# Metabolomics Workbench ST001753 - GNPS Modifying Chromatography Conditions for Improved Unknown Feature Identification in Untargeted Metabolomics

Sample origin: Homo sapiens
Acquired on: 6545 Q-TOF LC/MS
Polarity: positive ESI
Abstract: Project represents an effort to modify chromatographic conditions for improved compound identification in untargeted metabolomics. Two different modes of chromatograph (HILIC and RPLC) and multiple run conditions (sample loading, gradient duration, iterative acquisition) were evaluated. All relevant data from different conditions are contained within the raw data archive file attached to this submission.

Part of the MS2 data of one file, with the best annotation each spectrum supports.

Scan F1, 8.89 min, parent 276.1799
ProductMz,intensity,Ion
85.0285,100,C4H5O2+
73.0652,18,C4H9O+
276.1790,16,C13H26NO5+ (precursor)
103.0386,10,C4H7O3+
60.0805,8,C3H10N+
69.0702,7,C5H9+
145.0483,7,C6H9O4+
144.1004,5,
115.0758,5,C6H11O2+
57.0342,3,
Call: Fragments are those of a acylcarnitine. Mass fits CAR 6:0;O, C13H25NO5, as [M+H]+.

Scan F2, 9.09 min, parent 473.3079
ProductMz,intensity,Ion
473.3063,100,C21H41N6O6+ (precursor)
228.1339,22,C10H18N3O3+
246.1799,22,C11H24N3O3+
147.1123,7,C6H15N2O2+
327.1991,6,C10H27N6O6+
343.1956,6,C15H27N4O5+
86.0970,6,C5H12N+
129.1022,5,C6H13N2O+
360.2224,5,C15H30N5O5+
84.0796,4,C5H10N+
228.1699,3,C11H22N3O2+
247.1800,3,C15H23N2O+
127.0838,3,
72.0821,3,
280.1622,2,
69.0691,2,C5H9+
361.2228,2,
456.2748,2,
237.0237,2,
130.0867,2,C6H12NO2+
141.1021,2,C7H13N2O+
171.1109,1,
Call: C21H41N6O6+; most likely C21H40N6O6 as [M+H]+. No structure assigned. Likely class: Polypeptides.
Structure candidates for C21H40N6O6 [M+H]+, most likely first: CCC(C)C(N)C(=O)NC(CC(N)=O)C(=O)NC(C(=O)NC(CCCCN)C(=O)O)C(C)C (in silico) (0.17) | other (0.83)

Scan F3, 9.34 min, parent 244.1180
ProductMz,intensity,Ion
198.1113,100,C10H16NO3+ loss of CH2O2
142.0489,76,C6H8NO3+
169.0853,64,C9H13O3+ loss of C2H5NO2
69.0701,46,C5H9+
130.0494,38,C5H8NO3+
244.1182,27,C11H18NO5+ (precursor)
85.0286,23,C4H5O2+
114.0657,21,
86.0960,19,C5H12N+
73.0287,14,C3H5O2+
41.0391,11,C3H5+
96.0448,9,C5H6NO+
95.0604,8,
97.0642,7,C6H9O+
87.1013,7,
73.0651,6,C4H9O+
84.0452,6,
56.0144,5,
70.0268,5,
74.0244,5,C2H4NO2+
56.0502,5,C3H6N+
44.0500,5,C2H6N+
Call: C11H18NO5+; most likely C11H17NO5 as [M+H]+. No structure assigned. Likely class: Carboxylic acids and derivatives.
Structure candidates for C11H17NO5 [M+H]+, most likely first: CC(C)CC(C(=O)O)N1CC(C(=O)O)CC1=O (0.37) | CCC(C)C(C(=O)O)N1CC(C(=O)O)CC1=O (0.05) | other (0.58)

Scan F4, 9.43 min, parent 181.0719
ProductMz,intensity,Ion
78.0344,100,C5H4N+
106.0287,91,C6H4NO+ loss of CH5N3O
135.0567,64,
181.0715,64,C7H9N4O2+ (precursor)
138.0663,40,C6H8N3O+ loss of HNCO
163.0605,33,C7H7N4O+ loss of H2O
108.0552,30,C5H6N3+ loss of C2H3NO2
42.0345,27,C2H4N+
124.0408,22,
110.0719,20,C5H8N3+ loss of C2HNO2
137.0853,13,
113.0351,11,C4H5N2O2+ loss of C3H4N2
122.0564,9,
67.0309,9,
68.0371,8,
68.0249,7,
69.0451,7,C3H5N2+
88.9623,6,
57.0697,6,C4H9+
83.9505,6,
70.0655,6,C4H8N+
83.0606,6,C4H7N2+ loss of C3H2N2O2
Call: C7H9N4O2+; most likely C7H8N4O2 as [M+H]+. No structure assigned.
Structure candidates for C7H8N4O2 [M+H]+, most likely first: Theobromine, Cn1cnc2c1c(=O)[nH]c(=O)n2C (0.47) | other (0.53)

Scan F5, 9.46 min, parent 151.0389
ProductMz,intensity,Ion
108.0200,100,C6H4O2+•
77.0387,72,C6H5+ loss of C2H2O3
65.0386,71,C5H5+ loss of C3H2O3
123.0431,45,C7H7O2+ loss of CO
55.0183,44,C3H3O+ loss of C5H4O2
151.0379,38,C8H7O3+ (precursor)
67.0532,33,C5H7+ loss of C3O3
93.0334,21,C6H5O+ loss of C2H2O2
41.0392,16,
81.9353,9,
62.9815,7,
100.9555,7,
95.0645,7,
94.0391,6,
105.0466,6,
79.0533,6,C6H7+ loss of C2O3
136.0227,5,
46.9870,5,
105.0681,5,
51.0226,5,C4H3+
53.0014,4,C3HO+ loss of C5H6O2
88.9613,4,
Call: Composition C8H7O3+; not identified further.

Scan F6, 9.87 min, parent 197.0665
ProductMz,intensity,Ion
140.0451,100,C5H6N3O2+ loss of C2H3NO
197.0664,35,C7H9N4O3+ (precursor)
42.0341,10,C2H4N+
182.0423,8,
71.0244,6,C2H3N2O+
69.0448,6,C3H5N2+
166.0224,4,
151.0590,4,
112.0486,3,
Call: C7H9N4O3+; most likely C7H8N4O3 as [M+H]+. No structure assigned. Likely class: Imidazopyrimidines.
Structure candidates for C7H8N4O3 [M+H]+, most likely first: 1,7-dimethyluric acid, Cn1c(=O)[nH]c2[nH]c(=O)n(C)c2c1=O (0.13) | other (0.87)

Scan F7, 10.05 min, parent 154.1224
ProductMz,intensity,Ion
55.0184,100,C3H3O+ loss of C6H13N
67.0546,33,C5H7+ loss of C4H9NO
154.1222,23,C9H16NO+ (precursor)
95.0854,18,C7H11+ loss of C2H5NO
137.0956,17,C9H13O+ loss of NH3
91.0538,16,C7H7+ loss of C2H9NO
93.0698,15,C7H9+ loss of C2H7NO
119.0857,14,C9H11+ loss of H2O + NH3
109.1008,14,C8H13+ loss of CH3NO
136.1116,10,C9H14N+ loss of H2O
110.0964,8,C7H12N+ loss of C2H4O
80.0503,5,C5H6N+ loss of C4H10O
81.0702,5,C6H9+ loss of C3H7NO
69.0702,4,C5H9+ loss of C4H7NO
43.0185,4,
126.1280,4,
83.0853,3,
Call: Composition C9H16NO+; not identified further. Likely class: Carboxylic acids and derivatives.

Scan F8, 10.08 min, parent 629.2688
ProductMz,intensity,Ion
629.2668,100,C28H37N8O9+ (precursor)
324.1445,25,
296.1495,6,
453.1868,6,
110.0713,5,C5H8N3+
611.2569,5,C28H35N8O8+ loss of H2O
316.1283,4,
435.1759,3,
492.2058,3,
540.2169,3,C25H30N7O7+ loss of C3H7NO2
159.0906,2,C10H11N2+
306.1191,2,
325.1479,2,
288.1319,1,
454.1879,1,
475.1852,1,
612.2591,1,
Call: C28H37N8O9+; most likely C28H36N8O9 as [M+H]+. No structure assigned.
Structure candidates for C28H36N8O9 [M+H]+, most likely first: CC(NC(=O)C(CO)NC(=O)C(CCC(=O)O)NC(=O)C(Cc1c[nH]c2ccccc12)NC(=O)C(N)Cc1cnc[nH]1)C(=O)O (in silico) (0.22) | other (0.78)

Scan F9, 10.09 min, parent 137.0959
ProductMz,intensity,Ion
55.0183,100,C3H3O+ loss of C6H10
67.0548,26,C5H7+ loss of C4H6O
91.0546,24,C7H7+ loss of C2H6O
81.0701,16,C6H9+ loss of C3H4O
41.0387,10,C3H5+ loss of C6H8O
93.0692,10,C7H9+ loss of C2H4O
77.0390,10,C6H5+ loss of C3H8O
79.0556,9,
55.0545,8,C4H7+ loss of C5H6O
110.0347,7,
95.0856,6,C7H11+ loss of C2H2O
94.0401,6,
119.0330,5,
69.0705,4,C5H9+ loss of C4H4O
Call: Composition C9H13O+; not identified further. Possibly formed in the source. Co-elutes with F7, which gives this ion as a fragment: possibly formed in the source.

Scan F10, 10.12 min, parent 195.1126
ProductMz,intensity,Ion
70.0653,100,C4H8N+
98.0600,52,C5H8NO+ loss of C5H7NO
195.1118,40,C10H15N2O2+ (precursor)
Call: Composition C10H15N2O2+; not identified further.

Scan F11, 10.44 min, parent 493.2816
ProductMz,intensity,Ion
247.1431,100,C14H19N2O2+
60.0811,59,C3H10N+
188.0698,59,C11H10NO2+
248.1453,6,
189.0729,4,
146.0583,3,
Call: Composition C28H37N4O4+; not identified further.

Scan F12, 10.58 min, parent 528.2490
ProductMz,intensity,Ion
129.1019,100,C6H13N2O+
528.2479,65,C23H38N5O7S+ (precursor)
278.1521,49,
223.1066,12,C11H15N2O3+
84.0809,12,C5H10N+
379.1961,5,
261.1261,5,
433.7601,5,
130.1050,3,
251.1023,3,
292.1645,3,
Call: C23H38N5O7S+; most likely C23H37N5O7S as [M+H]+. No structure assigned. Likely class: Polypeptides.
Structure candidates for C23H37N5O7S [M+H]+, most likely first: CSCCC(NC(=O)C(CCCCN)NC(=O)C(Cc1ccc(O)cc1)NC(=O)C(N)CO)C(=O)O (in silico) (0.17) | other (0.83)

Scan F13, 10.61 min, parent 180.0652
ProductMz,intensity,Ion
105.0333,100,C7H5O+ loss of C2H5NO2
77.0386,33,C6H5+
124.0502,15,
Call: Composition C9H10NO3+; not identified further.

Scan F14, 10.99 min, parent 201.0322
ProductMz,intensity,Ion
141.0109,100,C5H5N2OS+ loss of C2H4O2
82.0290,95,C4H4NO+
54.0340,18,C3H4N+
55.0176,6,C3H3O+
169.0054,4,C6H5N2O2S+ loss of CH4O
53.0395,4,
68.9421,3,
72.9581,3,
43.0174,3,
67.9348,3,
123.0837,3,
Call: C7H9N2O3S+; most likely C7H8N2O3S as [M+H]+. No structure assigned.
Structure candidates for C7H8N2O3S [M+H]+, most likely first: methyl 2-(4-oxo-2-sulfanylidenepyrimidin-1-yl)acetate, COC(=O)Cn1ccc(=O)[nH]c1=S (0.08) | methyl 2-(4-oxo-2-sulfanylidene-1H-pyrimidin-5-yl)acetate, COC(=O)Cc1c[nH]c(=S)[nH]c1=O (0.07) | other (0.85)

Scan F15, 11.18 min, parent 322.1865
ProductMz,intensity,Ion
304.1750,100,C14H26NO6+ loss of H2O
154.1222,41,C9H16NO+
286.1638,32,C14H24NO5+ loss of 2 H2O
322.1844,15,C14H28NO7+ (precursor)
250.1411,14,
268.1534,12,C14H22NO4+ loss of 3 H2O
142.1216,9,C8H16NO+
238.1420,9,
172.1318,6,
306.0942,5,
160.1325,5,C8H18NO2+
242.1383,4,C12H20NO4+ loss of C2H8O3
126.1270,4,C8H16N+
109.0250,4,
184.1322,4,C10H18NO2+
81.0337,4,
148.1107,4,
305.1733,4,
202.0153,3,
97.0268,3,
127.0343,3,
86.9979,3,
Call: C14H28NO7+; most likely C14H27NO7 as [M+H]+. No structure assigned.

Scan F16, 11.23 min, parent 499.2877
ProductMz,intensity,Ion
499.2859,100,C22H39N6O7+ (precursor)
147.1125,12,C6H15N2O2+
101.0707,9,C4H9N2O+
129.1018,8,C6H13N2O+
258.1453,8,
84.0806,4,C5H10N+
353.1813,4,C16H25N4O5+
197.1261,4,C8H15N5O+•
225.1210,4,
130.0852,4,C6H12NO2+
482.2643,3,
240.1357,3,
239.1456,2,C6H19N6O4+
84.0442,2,C4H6NO+
325.1831,2,C10H25N6O6+
257.1580,2,
327.1264,2,
275.1661,2,
459.7167,1,
242.1484,1,C11H20N3O3+
86.0948,1,
483.2564,1,C21H35N6O7+ loss of CH4
Call: C22H39N6O7+; most likely C22H38N6O7 as [M+H]+. No structure assigned.
Structure candidates for C22H38N6O7 [M+H]+, most likely first: CC(C)CC(NC(=O)C1CCC(=O)N1)C(=O)NC(CCC(N)=O)C(=O)NC(CCCCN)C(=O)O (in silico) (0.09) | CCC(C)C(NC(=O)C1CCC(=O)N1)C(=O)NC(CCC(N)=O)C(=O)NC(CCCCN)C(=O)O (in silico) (0.08) | other (0.83)

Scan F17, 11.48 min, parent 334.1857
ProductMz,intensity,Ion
316.1741,100,C15H26NO6+ loss of H2O
166.1219,30,C10H16NO+
334.1845,26,C15H28NO7+ (precursor)
298.1646,15,C15H24NO5+ loss of 2 H2O
262.1413,15,
280.1529,10,C15H22NO4+ loss of 3 H2O
188.0702,7,
250.1438,7,C14H20NO3+ loss of CH8O4
154.1217,7,C9H16NO+
317.1769,5,
196.1324,4,
Call: C15H28NO7+; most likely C15H27NO7 as [M+H]+. No structure assigned.

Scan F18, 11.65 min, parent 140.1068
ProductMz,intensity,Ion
112.1115,100,C7H14N+ loss of CO
140.1066,90,C8H14NO+ (precursor)
72.0808,33,C4H10N+ loss of C4H4O
70.0650,31,C4H8N+ loss of C4H6O
56.0501,28,C3H6N+ loss of C5H8O
55.0546,25,C4H7+ loss of C4H7NO
82.0649,19,C5H8N+ loss of C3H6O
110.0956,15,C7H12N+ loss of CH2O
96.0797,14,C6H10N+ loss of C2H4O
54.9470,13,
41.0385,12,C3H5+ loss of C5H9NO
84.0810,11,C5H10N+ loss of C3H4O
97.0872,10,
42.0342,9,C2H4N+ loss of C6H10O
55.0186,9,C3H3O+ loss of C5H11N
68.0498,7,C4H6N+ loss of C4H8O
58.0660,6,C3H8N+ loss of C5H6O
123.0795,6,C8H11O+ loss of NH3
83.9294,6,
56.9423,5,
67.9344,5,
95.0858,5,C7H11+ loss of CH3NO
Call: Composition C8H14NO+; not identified further.

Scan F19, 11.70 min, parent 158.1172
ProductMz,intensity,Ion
112.1122,100,C7H14N+ loss of CH2O2
140.1070,92,C8H14NO+ loss of H2O
72.9866,26,
70.0653,25,C4H8N+ loss of C4H8O2
72.0807,21,C4H10N+ loss of C4H6O2
82.0643,17,C5H8N+ loss of C3H8O2
55.0546,15,C4H7+
158.1183,13,C8H16NO2+ (precursor)
84.0813,12,C5H10N+ loss of C3H6O2
58.0656,12,C3H8N+
57.9343,12,
130.0664,11,
42.0336,11,C2H4N+
116.9748,9,
97.9372,8,
68.9429,7,
56.0485,6,C3H6N+
97.9676,5,
115.0538,5,
91.0561,5,
71.0132,5,C3H3O2+ loss of C5H13N
57.9445,5,
Call: Composition C8H16NO2+; not identified further.

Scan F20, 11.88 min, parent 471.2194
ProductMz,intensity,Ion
197.1273,100,C10H17N2O2+
230.0768,88,C8H12N3O5+
339.1651,85,C15H23N4O5+
247.1019,80,C8H15N4O5+
87.0559,79,C3H7N2O+
225.1226,57,C11H17N2O3+
133.0607,56,C4H9N2O3+
409.1724,34,C18H25N4O7+ loss of CH6N2O
70.0288,31,C3H4NO+
213.0507,30,
437.1678,21,
185.0539,17,C5H7N5O3+•
408.1927,17,
340.1613,17,C14H22N5O5+
86.0961,15,C5H12N+
454.1934,15,C19H28N5O8+ loss of NH3
184.0727,14,C9H12O4+•
229.0917,12,
294.1417,11,
198.1312,9,
453.2105,9,
311.1711,9,C14H23N4O4+
Call: Composition C19H31N6O8+; not identified further.
